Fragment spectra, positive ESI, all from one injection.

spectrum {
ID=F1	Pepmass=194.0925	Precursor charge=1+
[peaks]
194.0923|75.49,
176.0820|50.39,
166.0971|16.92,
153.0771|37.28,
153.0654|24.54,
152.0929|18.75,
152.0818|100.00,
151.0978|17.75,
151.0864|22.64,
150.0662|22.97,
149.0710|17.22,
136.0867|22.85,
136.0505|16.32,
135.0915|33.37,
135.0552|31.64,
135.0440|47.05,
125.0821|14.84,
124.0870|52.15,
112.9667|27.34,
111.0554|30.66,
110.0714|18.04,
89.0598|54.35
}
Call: The ion is C9H12N3O2+. tR 704 s.
Peaks: 110.0714 C5H8N3+ (C4H4O2 lost); 111.0554 C5H7N2O+ (C4H5NO lost); 124.0870 C6H10N3+ (C3H2O2 lost); 135.0440 C8H7O2+ (CH5N3 lost); 135.0552 C7H7N2O+ (C2H5NO lost); 135.0915 C8H11N2+ (CHNO2 lost); 136.0505 C6H6N3O+ (C3H6O lost); 136.0867 C7H10N3+ (C2H2O2 lost); 149.0710 C8H9N2O+ (CH3NO lost); 150.0662 C7H8N3O+ (C2H4O lost); 151.0864 C8H11N2O+ (HNCO lost); 152.0818 C7H10N3O+ (C2H2O lost); 153.0654 C7H9N2O2+ (C2H3N lost); 166.0971 C8H12N3O+ (CO lost); 176.0820 C9H10N3O+ (H2O lost); 194.0923 C9H12N3O2+ precursor

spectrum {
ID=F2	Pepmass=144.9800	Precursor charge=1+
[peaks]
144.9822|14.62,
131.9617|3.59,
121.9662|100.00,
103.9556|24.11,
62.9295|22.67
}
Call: Unassigned. tR 501 s.

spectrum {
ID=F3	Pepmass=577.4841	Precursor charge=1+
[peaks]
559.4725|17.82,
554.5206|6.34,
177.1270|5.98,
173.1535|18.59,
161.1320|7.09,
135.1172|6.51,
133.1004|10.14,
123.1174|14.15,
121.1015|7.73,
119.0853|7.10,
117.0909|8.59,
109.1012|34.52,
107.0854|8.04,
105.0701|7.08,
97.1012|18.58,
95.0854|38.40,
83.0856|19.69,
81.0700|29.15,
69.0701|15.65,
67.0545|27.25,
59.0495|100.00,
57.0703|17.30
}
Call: Formula C36H64O5 ([M+H]+), rings plus double bonds: 5. No structure assigned. tR 560 s.
Peaks: 57.0703 C4H9+; 59.0495 C3H7O+; 67.0545 C5H7+; 69.0701 C5H9+; 81.0700 C6H9+; 83.0856 C6H11+; 95.0854 C7H11+; 97.1012 C7H13+; 105.0701 C8H9+; 107.0854 C8H11+; 109.1012 C8H13+; 117.0909 C6H13O2+; 119.0853 C9H11+; 121.1015 C9H13+; 123.1174 C9H15+; 133.1004 C10H13+; 135.1172 C10H15+; 161.1320 C12H17+; 173.1535 C10H21O2+; 177.1270 C12H17O+; 559.4725 C36H63O4+ (H2O lost)

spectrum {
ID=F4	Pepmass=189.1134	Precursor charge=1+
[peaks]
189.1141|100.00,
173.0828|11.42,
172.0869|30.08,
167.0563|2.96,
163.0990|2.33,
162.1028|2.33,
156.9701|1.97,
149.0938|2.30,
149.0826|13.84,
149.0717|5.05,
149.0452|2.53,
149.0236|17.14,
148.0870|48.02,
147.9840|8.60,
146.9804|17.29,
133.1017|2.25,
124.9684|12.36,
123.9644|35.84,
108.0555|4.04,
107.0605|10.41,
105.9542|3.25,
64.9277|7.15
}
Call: The ion is C10H13N4+. Possibly formed in the source. tR 500 s.
Peaks: 107.0605 C6H7N2+ (C4H6N2 lost); 108.0555 C5H6N3+ (C5H7N lost); 148.0870 C8H10N3+ (C2H3N lost); 149.0826 C7H9N4+ (C3H4 lost); 162.1028 C9H12N3+ (HCN lost); 172.0869 C10H10N3+ (NH3 lost); 173.0828 C9H9N4+ (CH4 lost); 189.1141 C10H13N4+ precursor

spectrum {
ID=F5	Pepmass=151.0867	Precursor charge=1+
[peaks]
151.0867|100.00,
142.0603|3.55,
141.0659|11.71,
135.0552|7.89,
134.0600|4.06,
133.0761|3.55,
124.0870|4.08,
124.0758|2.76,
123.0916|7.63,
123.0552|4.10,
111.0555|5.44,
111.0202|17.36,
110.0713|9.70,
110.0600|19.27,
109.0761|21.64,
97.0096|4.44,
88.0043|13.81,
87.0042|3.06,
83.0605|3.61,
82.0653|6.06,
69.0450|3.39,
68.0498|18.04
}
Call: The ion is C8H11N2O+. tR 703 s.
Peaks: 68.0498 C4H6N+ (C4H5NO lost); 69.0450 C3H5N2+ (C5H6O lost); 82.0653 C5H8N+ (C3H3NO lost); 83.0605 C4H7N2+ (C4H4O lost); 109.0761 C6H9N2+ (C2H2O lost); 110.0600 C6H8NO+ (C2H3N lost); 111.0555 C5H7N2O+ (C3H4 lost); 123.0552 C6H7N2O+ (C2H4 lost); 123.0916 C7H11N2+ (CO lost); 124.0758 C7H10NO+ (HCN lost); 133.0761 C8H9N2+ (H2O lost); 134.0600 C8H8NO+ (NH3 lost); 135.0552 C7H7N2O+ (CH4 lost); 151.0867 C8H11N2O+ precursor

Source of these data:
Organism: Mus musculus
MS platform: Q Exactive
Treatment: sleep deprivation
Method: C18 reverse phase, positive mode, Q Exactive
Strain: C57BL/6N
Extract: methanol-water (4:1)
Material: serum
Project: ONR Primary - plasma
Tags: sleep, GNPS, plasma, metabolomics
Accession: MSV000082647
